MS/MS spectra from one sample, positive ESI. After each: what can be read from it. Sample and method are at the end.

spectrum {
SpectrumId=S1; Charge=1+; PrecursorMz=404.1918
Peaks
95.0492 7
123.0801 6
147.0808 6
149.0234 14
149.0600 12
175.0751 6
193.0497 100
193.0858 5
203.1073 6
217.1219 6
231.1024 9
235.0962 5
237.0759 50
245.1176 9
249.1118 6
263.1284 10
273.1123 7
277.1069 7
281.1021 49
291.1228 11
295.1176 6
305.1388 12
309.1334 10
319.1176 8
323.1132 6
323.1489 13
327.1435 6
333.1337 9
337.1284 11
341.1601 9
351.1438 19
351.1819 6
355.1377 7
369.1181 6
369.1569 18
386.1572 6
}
C18H30NO9+; most likely C18H26O9 as [M+NH4]+. No structure assigned. Confidence 0.98. Retention time: 5.5 min.
Peak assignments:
- m/z 95.0492 C6H7O+
- m/z 123.0801 C8H11O+
- m/z 147.0808 C10H11O+
- m/z 149.0234 C8H5O3+
- m/z 149.0600 C9H9O2+
- m/z 175.0751 C11H11O2+
- m/z 193.0497 C10H9O4+
- m/z 193.0858 C11H13O3+
- m/z 203.1073 C13H15O2+
- m/z 217.1219 C14H17O2+
- m/z 245.1176 C15H17O3+
- m/z 263.1284 C15H19O4+
- m/z 273.1123 C16H17O4+
- m/z 277.1069 C15H17O5+
- m/z 291.1228 C16H19O5+
- m/z 295.1176 C15H19O6+
- m/z 305.1388 C17H21O5+ loss of CH9NO4
- m/z 309.1334 C16H21O6+ loss of C2H9NO3
- m/z 319.1176 C17H19O6+ loss of CH11NO3
- m/z 323.1132 C16H19O7+ loss of C2H11NO2
- m/z 323.1489 C17H23O6+ loss of CH7NO3
- m/z 327.1435 C16H23O7+ loss of C2H7NO2
- m/z 333.1337 C18H21O6+ loss of H9NO3
- m/z 337.1284 C17H21O7+ loss of CH9NO2
- m/z 341.1601 C17H25O7+ loss of CH5NO2
- m/z 351.1438 C18H23O7+ loss of 2 H2O + NH3

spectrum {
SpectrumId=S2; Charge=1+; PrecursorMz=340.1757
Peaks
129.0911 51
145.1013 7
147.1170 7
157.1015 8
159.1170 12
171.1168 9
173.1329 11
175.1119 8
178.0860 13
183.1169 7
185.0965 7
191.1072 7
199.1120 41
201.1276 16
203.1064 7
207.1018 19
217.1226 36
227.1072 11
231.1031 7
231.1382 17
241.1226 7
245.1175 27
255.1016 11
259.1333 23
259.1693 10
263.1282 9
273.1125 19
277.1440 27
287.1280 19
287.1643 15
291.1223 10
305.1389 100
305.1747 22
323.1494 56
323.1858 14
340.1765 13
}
C17H26NO6+; most likely C17H22O6 as [M+NH4]+. No structure assigned. Confidence 0.99. Retention time: 6.4 min.
Peak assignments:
- m/z 129.0911 C7H13O2+
- m/z 145.1013 C11H13+
- m/z 147.1170 C11H15+
- m/z 157.1015 C12H13+
- m/z 159.1170 C12H15+
- m/z 171.1168 C13H15+
- m/z 173.1329 C13H17+
- m/z 175.1119 C12H15O+
- m/z 178.0860 C10H12NO2+
- m/z 183.1169 C14H15+
- m/z 185.0965 C13H13O+
- m/z 191.1072 C12H15O2+
- m/z 199.1120 C14H15O+
- m/z 201.1276 C14H17O+
- m/z 203.1064 C13H15O2+
- m/z 207.1018 C12H15O3+
- m/z 217.1226 C14H17O2+
- m/z 227.1072 C15H15O2+
- m/z 231.1382 C15H19O2+
- m/z 241.1226 C16H17O2+ loss of CH9NO4
- m/z 245.1175 C15H17O3+ loss of C2H9NO3
- m/z 255.1016 C16H15O3+ loss of CH11NO3
- m/z 259.1333 C16H19O3+ loss of CH7NO3
- m/z 263.1282 C15H19O4+ loss of C2H7NO2
- m/z 273.1125 C16H17O4+ loss of CH9NO2
- m/z 277.1440 C16H21O4+ loss of CH5NO2
- m/z 287.1280 C17H19O4+ loss of 2 H2O + NH3
- m/z 291.1223 C16H19O5+ loss of CH7NO
- m/z 305.1389 C17H21O5+ loss of H2O + NH3
- m/z 323.1494 C17H23O6+ loss of NH3
- m/z 340.1765 C17H26NO6+ precursor

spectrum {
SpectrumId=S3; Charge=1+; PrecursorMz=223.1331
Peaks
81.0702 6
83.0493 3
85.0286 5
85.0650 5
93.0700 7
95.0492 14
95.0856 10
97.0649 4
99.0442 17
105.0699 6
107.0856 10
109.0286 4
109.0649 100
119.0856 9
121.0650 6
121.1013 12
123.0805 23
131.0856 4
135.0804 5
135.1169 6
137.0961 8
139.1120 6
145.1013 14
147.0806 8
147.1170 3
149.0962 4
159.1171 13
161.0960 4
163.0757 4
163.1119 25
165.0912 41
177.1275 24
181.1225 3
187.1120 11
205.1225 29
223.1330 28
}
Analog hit: Dihydroartemisinin | CC1CCC2C(C)C(O)OC3OC4(C)CCC1C32OO4 | [M+H-2H2O]+ | delta -26.0157 | -C2H2. Ion formula C13H19O3+. The scaffold is a hypothesis. Retention time: 7.2 min.
Peak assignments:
- m/z 81.0702 C6H9+
- m/z 83.0493 C5H7O+
- m/z 93.0700 C7H9+
- m/z 95.0492 C6H7O+
- m/z 95.0856 C7H11+
- m/z 97.0649 C6H9O+
- m/z 99.0442 C5H7O2+
- m/z 105.0699 C8H9+
- m/z 107.0856 C8H11+
- m/z 109.0649 C7H9O+
- m/z 119.0856 C9H11+
- m/z 121.0650 C8H9O+
- m/z 121.1013 C9H13+
- m/z 123.0805 C8H11O+
- m/z 131.0856 C10H11+ loss of C3H8O3
- m/z 135.0804 C9H11O+ loss of C4H8O2
- m/z 135.1169 C10H15+ loss of C3H4O3
- m/z 137.0961 C9H13O+ loss of C4H6O2
- m/z 145.1013 C11H13+ loss of C2H6O3
- m/z 147.0806 C10H11O+ loss of C3H8O2
- m/z 147.1170 C11H15+ loss of C2H4O3
- m/z 149.0962 C10H13O+ loss of C3H6O2
- m/z 159.1171 C12H15+ loss of CH2O2 + H2O
- m/z 161.0960 C11H13O+ loss of C2H6O2
- m/z 163.1119 C11H15O+ loss of C2H4O2
- m/z 165.0912 C10H13O2+ loss of C3H6O
- m/z 177.1275 C12H17O+ loss of CH2O2
- m/z 187.1120 C13H15O+ loss of 2 H2O
- m/z 205.1225 C13H17O2+ loss of H2O
- m/z 223.1330 C13H19O3+ precursor

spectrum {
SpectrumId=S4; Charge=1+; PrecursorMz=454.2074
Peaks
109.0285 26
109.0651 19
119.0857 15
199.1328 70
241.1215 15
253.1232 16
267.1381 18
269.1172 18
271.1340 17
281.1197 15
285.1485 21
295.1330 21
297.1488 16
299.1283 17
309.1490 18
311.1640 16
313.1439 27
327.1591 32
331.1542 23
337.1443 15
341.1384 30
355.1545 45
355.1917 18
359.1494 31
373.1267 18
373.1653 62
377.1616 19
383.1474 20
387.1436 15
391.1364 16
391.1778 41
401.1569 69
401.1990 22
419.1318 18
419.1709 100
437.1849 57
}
C22H32NO9+; most likely C22H28O9 as [M+NH4]+. No structure assigned. Class: Prenol lipids. Confidence 0.93. Retention time: 5.8 min.
Peak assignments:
- m/z 109.0285 C6H5O2+
- m/z 109.0651 C7H9O+
- m/z 119.0857 C9H11+
- m/z 199.1328 C11H19O3+
- m/z 271.1340 C17H19O3+
- m/z 285.1485 C18H21O3+
- m/z 295.1330 C19H19O3+
- m/z 297.1488 C19H21O3+
- m/z 309.1490 C20H21O3+
- m/z 311.1640 C20H23O3+
- m/z 313.1439 C19H21O4+
- m/z 327.1591 C20H23O4+
- m/z 331.1542 C19H23O5+
- m/z 337.1443 C21H21O4+
- m/z 341.1384 C20H21O5+
- m/z 355.1545 C21H23O5+ loss of CH9NO4
- m/z 359.1494 C20H23O6+ loss of C2H9NO3
- m/z 373.1653 C21H25O6+ loss of CH7NO3
- m/z 387.1436 C21H23O7+ loss of CH9NO2
- m/z 419.1709 C22H27O8+ loss of H2O + NH3

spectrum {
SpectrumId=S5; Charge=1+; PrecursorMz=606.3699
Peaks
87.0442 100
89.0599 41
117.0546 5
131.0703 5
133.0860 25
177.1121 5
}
C26H56NO14+; most likely C26H52O14 as [M+NH4]+. No structure assigned. Class: Carboxylic acids and derivatives. Confidence 0.99. Retention time: 5.3 min.
Ranked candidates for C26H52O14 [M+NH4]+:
- CC(=O)OCCOCCOCCOCCOCCOCCOCCOCCOCCOCCOCCOCCO (in silico) 23%
- not listed 77%
Peak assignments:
- m/z 87.0442 C4H7O2+
- m/z 89.0599 C4H9O2+
- m/z 117.0546 C5H9O3+
- m/z 131.0703 C6H11O3+
- m/z 133.0860 C6H13O3+
- m/z 177.1121 C8H17O4+

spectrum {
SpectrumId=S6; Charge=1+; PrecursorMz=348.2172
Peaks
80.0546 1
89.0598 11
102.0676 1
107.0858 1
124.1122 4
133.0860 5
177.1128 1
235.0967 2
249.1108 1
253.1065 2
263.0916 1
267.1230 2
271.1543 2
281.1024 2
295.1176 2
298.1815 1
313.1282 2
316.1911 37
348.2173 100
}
Composition C20H30NO4+; not identified further. Confidence 0.99. Retention time: 4.9 min.
Peak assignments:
- m/z 124.1122 C8H14N+
- m/z 235.0967 C13H15O4+
- m/z 316.1911 C19H26NO3+ loss of CH4O
- m/z 348.2173 C20H30NO4+ precursor

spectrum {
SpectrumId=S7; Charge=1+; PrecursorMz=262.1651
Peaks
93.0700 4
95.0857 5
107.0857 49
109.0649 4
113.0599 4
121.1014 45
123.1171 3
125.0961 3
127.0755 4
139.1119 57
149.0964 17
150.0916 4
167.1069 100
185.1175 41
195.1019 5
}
C12H24NO5+; most likely C12H20O5 as [M+NH4]+. No structure assigned. Confidence 0.97. Retention time: 5.5 min.
Peak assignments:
- m/z 95.0857 C7H11+
- m/z 107.0857 C8H11+
- m/z 109.0649 C7H9O+
- m/z 121.1014 C9H13+
- m/z 139.1119 C9H15O+
- m/z 149.0964 C10H13O+
- m/z 150.0916 C9H12NO+
- m/z 167.1069 C10H15O2+ loss of C2H9NO3
- m/z 185.1175 C10H17O3+ loss of C2H7NO2
- m/z 195.1019 C11H15O3+ loss of CH9NO2

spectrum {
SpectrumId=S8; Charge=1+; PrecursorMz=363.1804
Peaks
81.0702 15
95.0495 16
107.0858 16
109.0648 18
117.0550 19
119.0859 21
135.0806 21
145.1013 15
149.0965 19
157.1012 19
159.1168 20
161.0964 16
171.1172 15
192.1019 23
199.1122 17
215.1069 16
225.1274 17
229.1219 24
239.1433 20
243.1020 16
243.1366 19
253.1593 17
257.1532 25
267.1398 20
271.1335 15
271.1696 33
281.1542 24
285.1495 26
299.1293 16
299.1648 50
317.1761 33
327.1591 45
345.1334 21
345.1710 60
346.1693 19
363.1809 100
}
Composition C20H27O6+; not identified further. Confidence 1.00. Retention time: 6.4 min.
Peak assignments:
- m/z 81.0702 C6H9+
- m/z 95.0495 C6H7O+
- m/z 107.0858 C8H11+
- m/z 109.0648 C7H9O+
- m/z 117.0550 C5H9O3+
- m/z 119.0859 C9H11+
- m/z 135.0806 C9H11O+
- m/z 145.1013 C11H13+
- m/z 149.0965 C10H13O+
- m/z 157.1012 C12H13+
- m/z 159.1168 C12H15+
- m/z 161.0964 C11H13O+
- m/z 171.1172 C13H15+
- m/z 199.1122 C14H15O+
- m/z 215.1069 C14H15O2+
- m/z 225.1274 C16H17O+
- m/z 229.1219 C15H17O2+
- m/z 239.1433 C17H19O+
- m/z 243.1020 C15H15O3+
- m/z 253.1593 C18H21O+
- m/z 257.1532 C17H21O2+
- m/z 271.1335 C17H19O3+ loss of C3H8O3
- m/z 271.1696 C18H23O2+ loss of C2H4O4
- m/z 281.1542 C19H21O2+ loss of CH6O4
- m/z 285.1495 C18H21O3+ loss of C2H6O3
- m/z 299.1648 C19H23O3+ loss of CH2O2 + H2O
- m/z 327.1591 C20H23O4+ loss of 2 H2O
- m/z 345.1710 C20H25O5+ loss of H2O
- m/z 363.1809 C20H27O6+ precursor

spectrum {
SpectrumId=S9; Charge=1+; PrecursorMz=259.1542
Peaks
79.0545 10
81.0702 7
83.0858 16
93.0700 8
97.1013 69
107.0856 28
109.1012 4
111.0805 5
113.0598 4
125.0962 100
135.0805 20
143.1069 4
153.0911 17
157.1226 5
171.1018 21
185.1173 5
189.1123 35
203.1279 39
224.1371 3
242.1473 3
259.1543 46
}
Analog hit: Azelaic acid | O=C(O)CCCCCCCC(=O)O | [M+H]+ | delta +70.0419 | +C4H6O. Likely C13H22O5, observed as [M+H]+. Treat the relationship as a lead only. Retention time: 6.5 min.
Peak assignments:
- m/z 79.0545 C6H7+
- m/z 81.0702 C6H9+
- m/z 83.0858 C6H11+
- m/z 93.0700 C7H9+
- m/z 97.1013 C7H13+
- m/z 107.0856 C8H11+
- m/z 109.1012 C8H13+
- m/z 111.0805 C7H11O+
- m/z 125.0962 C8H13O+
- m/z 135.0805 C9H11O+
- m/z 143.1069 C8H15O2+
- m/z 153.0911 C9H13O2+
- m/z 171.1018 C9H15O3+ loss of C4H8O2
- m/z 189.1123 C9H17O4+ loss of C4H6O
- m/z 259.1543 C13H23O5+ precursor

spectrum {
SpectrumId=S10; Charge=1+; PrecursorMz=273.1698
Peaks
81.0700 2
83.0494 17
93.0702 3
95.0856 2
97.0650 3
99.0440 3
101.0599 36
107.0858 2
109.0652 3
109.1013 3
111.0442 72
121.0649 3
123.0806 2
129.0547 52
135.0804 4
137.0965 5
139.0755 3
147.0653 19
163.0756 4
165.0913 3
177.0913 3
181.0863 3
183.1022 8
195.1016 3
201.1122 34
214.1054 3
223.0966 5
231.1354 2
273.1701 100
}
Composition C14H25O5+; not identified further. Confidence 0.98. Retention time: 6.1 min.
Peak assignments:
- m/z 83.0494 C5H7O+
- m/z 99.0440 C5H7O2+
- m/z 101.0599 C5H9O2+
- m/z 109.0652 C7H9O+
- m/z 109.1013 C8H13+
- m/z 111.0442 C6H7O2+
- m/z 129.0547 C6H9O3+
- m/z 135.0804 C9H11O+
- m/z 137.0965 C9H13O+
- m/z 147.0653 C6H11O4+
- m/z 183.1022 C10H15O3+ loss of C4H10O2
- m/z 195.1016 C11H15O3+ loss of C3H10O2
- m/z 201.1122 C10H17O4+ loss of C4H8O
- m/z 273.1701 C14H25O5+ precursor

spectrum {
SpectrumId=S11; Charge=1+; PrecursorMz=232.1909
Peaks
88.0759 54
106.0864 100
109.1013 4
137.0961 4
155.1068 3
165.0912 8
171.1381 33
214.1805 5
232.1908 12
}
Composition C12H26NO3+; not identified further. Class: Fatty Acyls. Confidence 1.00. Retention time: 6.6 min.
Peak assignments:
- m/z 88.0759 C4H10NO+
- m/z 106.0864 C4H12NO2+
- m/z 137.0961 C9H13O+ loss of C3H13NO2
- m/z 171.1381 C10H19O2+ loss of C2H7NO
- m/z 214.1805 C12H24NO2+ loss of H2O
- m/z 232.1908 C12H26NO3+ precursor

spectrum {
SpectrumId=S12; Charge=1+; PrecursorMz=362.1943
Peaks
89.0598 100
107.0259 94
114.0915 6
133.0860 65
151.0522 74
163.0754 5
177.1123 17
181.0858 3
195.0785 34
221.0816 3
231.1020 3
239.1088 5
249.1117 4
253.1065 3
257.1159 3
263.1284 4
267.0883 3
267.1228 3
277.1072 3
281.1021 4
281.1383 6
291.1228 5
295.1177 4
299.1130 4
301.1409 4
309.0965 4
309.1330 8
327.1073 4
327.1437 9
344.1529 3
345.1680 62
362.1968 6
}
C14H33ClNO7+; most likely C14H29ClO7 as [M+NH4]+. No structure assigned. Confidence 0.91. Retention time: 4.9 min.
Ranked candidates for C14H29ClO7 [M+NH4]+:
- OCCOCCOCCOCCOCCOCCOCCCl 43%
- not listed 57%
Peak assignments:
- m/z 89.0598 C4H9O2+
- m/z 107.0259 C4H8ClO+
- m/z 133.0860 C6H13O3+
- m/z 151.0522 C6H12ClO2+
- m/z 163.0754 C10H11O2+
- m/z 177.1123 C8H17O4+
- m/z 195.0785 C8H16ClO3+
- m/z 301.1409 C12H26ClO6+ loss of C2H7NO
- m/z 345.1680 C14H30ClO7+ loss of NH3
- m/z 362.1968 C14H33ClNO7+ precursor

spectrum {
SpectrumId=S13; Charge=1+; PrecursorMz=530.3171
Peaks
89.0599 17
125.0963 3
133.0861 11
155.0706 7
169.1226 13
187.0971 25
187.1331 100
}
C23H48NO12+; most likely C23H44O12 as [M+NH4]+. No structure assigned. Confidence 0.98. Retention time: 6.2 min.
Peak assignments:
- m/z 89.0599 C4H9O2+
- m/z 133.0861 C6H13O3+
- m/z 155.0706 C8H11O3+
- m/z 169.1226 C10H17O2+
- m/z 187.0971 C9H15O4+
- m/z 187.1331 C10H19O3+

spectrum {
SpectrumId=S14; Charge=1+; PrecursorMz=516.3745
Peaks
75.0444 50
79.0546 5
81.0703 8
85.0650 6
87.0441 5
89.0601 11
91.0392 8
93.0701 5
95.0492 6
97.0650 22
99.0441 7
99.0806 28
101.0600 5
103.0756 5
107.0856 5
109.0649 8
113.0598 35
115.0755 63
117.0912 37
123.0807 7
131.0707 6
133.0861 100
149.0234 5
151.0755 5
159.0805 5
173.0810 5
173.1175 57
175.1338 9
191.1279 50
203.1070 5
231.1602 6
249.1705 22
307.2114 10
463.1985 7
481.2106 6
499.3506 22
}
C24H54NO10+; most likely C24H50O10 as [M+NH4]+. No structure assigned. Confidence 0.94. Retention time: 6.6 min.
Peak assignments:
- m/z 75.0444 C3H7O2+
- m/z 79.0546 C6H7+
- m/z 81.0703 C6H9+
- m/z 85.0650 C5H9O+
- m/z 87.0441 C4H7O2+
- m/z 89.0601 C4H9O2+
- m/z 91.0392 C3H7O3+
- m/z 93.0701 C7H9+
- m/z 95.0492 C6H7O+
- m/z 97.0650 C6H9O+
- m/z 99.0441 C5H7O2+
- m/z 99.0806 C6H11O+
- m/z 101.0600 C5H9O2+
- m/z 103.0756 C5H11O2+
- m/z 107.0856 C8H11+
- m/z 109.0649 C7H9O+
- m/z 113.0598 C6H9O2+
- m/z 115.0755 C6H11O2+
- m/z 117.0912 C6H13O2+
- m/z 123.0807 C8H11O+
- m/z 131.0707 C6H11O3+
- m/z 133.0861 C6H13O3+
- m/z 149.0234 C8H5O3+
- m/z 151.0755 C9H11O2+
- m/z 159.0805 C11H11O+
- m/z 173.0810 C8H13O4+
- m/z 173.1175 C9H17O3+
- m/z 175.1338 C9H19O3+
- m/z 191.1279 C9H19O4+
- m/z 203.1070 C13H15O2+
- m/z 231.1602 C12H23O4+
- m/z 249.1705 C12H25O5+

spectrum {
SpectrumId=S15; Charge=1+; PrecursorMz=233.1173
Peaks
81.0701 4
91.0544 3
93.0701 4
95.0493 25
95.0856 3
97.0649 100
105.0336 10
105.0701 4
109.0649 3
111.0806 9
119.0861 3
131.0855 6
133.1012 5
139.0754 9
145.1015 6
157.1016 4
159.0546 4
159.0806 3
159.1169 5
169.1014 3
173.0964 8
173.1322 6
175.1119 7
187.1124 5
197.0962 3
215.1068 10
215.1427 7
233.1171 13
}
Composition C14H17O3+; not identified further. Confidence 1.00. Retention time: 7.0 min.
Peak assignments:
- m/z 95.0493 C6H7O+
- m/z 97.0649 C6H9O+
- m/z 105.0336 C7H5O+
- m/z 111.0806 C7H11O+
- m/z 131.0855 C10H11+
- m/z 133.1012 C10H13+
- m/z 139.0754 C8H11O2+ loss of C6H6O
- m/z 145.1015 C11H13+ loss of C3H4O3
- m/z 157.1016 C12H13+ loss of C2H4O3
- m/z 159.1169 C12H15+ loss of C2H2O3
- m/z 173.0964 C12H13O+ loss of C2H4O2
- m/z 175.1119 C12H15O+ loss of C2H2O2
- m/z 187.1124 C13H15O+ loss of CH2O2
- m/z 215.1068 C14H15O2+ loss of H2O
- m/z 233.1171 C14H17O3+ precursor

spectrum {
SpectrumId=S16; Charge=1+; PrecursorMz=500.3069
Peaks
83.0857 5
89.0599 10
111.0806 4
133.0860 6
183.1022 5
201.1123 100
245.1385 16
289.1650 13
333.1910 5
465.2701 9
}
C22H46NO11+; most likely C22H42O11 as [M+NH4]+. No structure assigned. Confidence 0.94. Retention time: 6.1 min.
Peak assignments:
- m/z 83.0857 C6H11+
- m/z 89.0599 C4H9O2+
- m/z 111.0806 C7H11O+
- m/z 133.0860 C6H13O3+
- m/z 183.1022 C10H15O3+
- m/z 201.1123 C10H17O4+
- m/z 245.1385 C12H21O5+
- m/z 465.2701 C22H41O10+ loss of H2O + NH3

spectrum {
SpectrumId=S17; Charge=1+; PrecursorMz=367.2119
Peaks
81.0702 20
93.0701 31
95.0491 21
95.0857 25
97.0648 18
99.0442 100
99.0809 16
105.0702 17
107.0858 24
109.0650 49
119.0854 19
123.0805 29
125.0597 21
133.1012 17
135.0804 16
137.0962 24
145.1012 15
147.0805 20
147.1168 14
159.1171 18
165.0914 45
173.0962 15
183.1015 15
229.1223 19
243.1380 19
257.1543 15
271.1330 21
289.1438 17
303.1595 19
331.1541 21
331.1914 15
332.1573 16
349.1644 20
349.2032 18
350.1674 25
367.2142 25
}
Composition C20H31O6+; not identified further. Confidence 0.98. Retention time: 6.6 min.
Peak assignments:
- m/z 81.0702 C6H9+
- m/z 93.0701 C7H9+
- m/z 95.0491 C6H7O+
- m/z 95.0857 C7H11+
- m/z 97.0648 C6H9O+
- m/z 99.0442 C5H7O2+
- m/z 99.0809 C6H11O+
- m/z 105.0702 C8H9+
- m/z 107.0858 C8H11+
- m/z 109.0650 C7H9O+
- m/z 119.0854 C9H11+
- m/z 123.0805 C8H11O+
- m/z 125.0597 C7H9O2+
- m/z 133.1012 C10H13+
- m/z 135.0804 C9H11O+
- m/z 137.0962 C9H13O+
- m/z 145.1012 C11H13+
- m/z 147.0805 C10H11O+
- m/z 147.1168 C11H15+
- m/z 159.1171 C12H15+
- m/z 165.0914 C10H13O2+
- m/z 173.0962 C12H13O+
- m/z 183.1015 C10H15O3+
- m/z 257.1543 C17H21O2+
- m/z 271.1330 C17H19O3+ loss of C3H12O3
- m/z 289.1438 C17H21O4+ loss of C3H10O2
- m/z 303.1595 C18H23O4+ loss of C2H8O2
- m/z 331.1914 C20H27O4+ loss of 2 H2O
- m/z 367.2142 C20H31O6+ precursor

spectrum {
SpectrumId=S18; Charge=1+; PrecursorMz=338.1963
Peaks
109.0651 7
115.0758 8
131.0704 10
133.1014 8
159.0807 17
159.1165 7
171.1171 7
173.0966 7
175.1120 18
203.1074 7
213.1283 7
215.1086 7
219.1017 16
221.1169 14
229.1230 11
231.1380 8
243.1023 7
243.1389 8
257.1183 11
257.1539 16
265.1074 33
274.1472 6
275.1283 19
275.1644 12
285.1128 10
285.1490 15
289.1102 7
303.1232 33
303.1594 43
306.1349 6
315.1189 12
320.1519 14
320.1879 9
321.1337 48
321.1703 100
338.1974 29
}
C18H28NO5+; most likely C18H24O5 as [M+NH4]+. No structure assigned. Confidence 0.96. Retention time: 5.8 min.
Peak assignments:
- m/z 109.0651 C7H9O+
- m/z 115.0758 C6H11O2+
- m/z 131.0704 C6H11O3+
- m/z 133.1014 C10H13+
- m/z 159.0807 C11H11O+
- m/z 159.1165 C12H15+
- m/z 171.1171 C13H15+
- m/z 173.0966 C12H13O+
- m/z 175.1120 C12H15O+
- m/z 203.1074 C13H15O2+
- m/z 213.1283 C15H17O+
- m/z 219.1017 C13H15O3+
- m/z 221.1169 C13H17O3+
- m/z 229.1230 C15H17O2+
- m/z 231.1380 C15H19O2+
- m/z 243.1023 C15H15O3+ loss of C3H13NO2
- m/z 243.1389 C16H19O2+ loss of C2H9NO3
- m/z 257.1183 C16H17O3+ loss of C2H11NO2
- m/z 257.1539 C17H21O2+ loss of CH7NO3
- m/z 265.1074 C14H17O5+ loss of C4H11N
- m/z 275.1283 C16H19O4+ loss of C2H9NO
- m/z 275.1644 C17H23O3+ loss of CH5NO2
- m/z 285.1490 C18H21O3+ loss of 2 H2O + NH3
- m/z 303.1594 C18H23O4+ loss of H2O + NH3
- m/z 321.1703 C18H25O5+ loss of NH3
- m/z 338.1974 C18H28NO5+ precursor

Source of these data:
Source given for the study: environmental samples
Instrument: Q Exactive
Setting: coral reef
Material: reef water dissolved organic matter
Study: Moorea2021 Diel PearlJam Recharge
Accession: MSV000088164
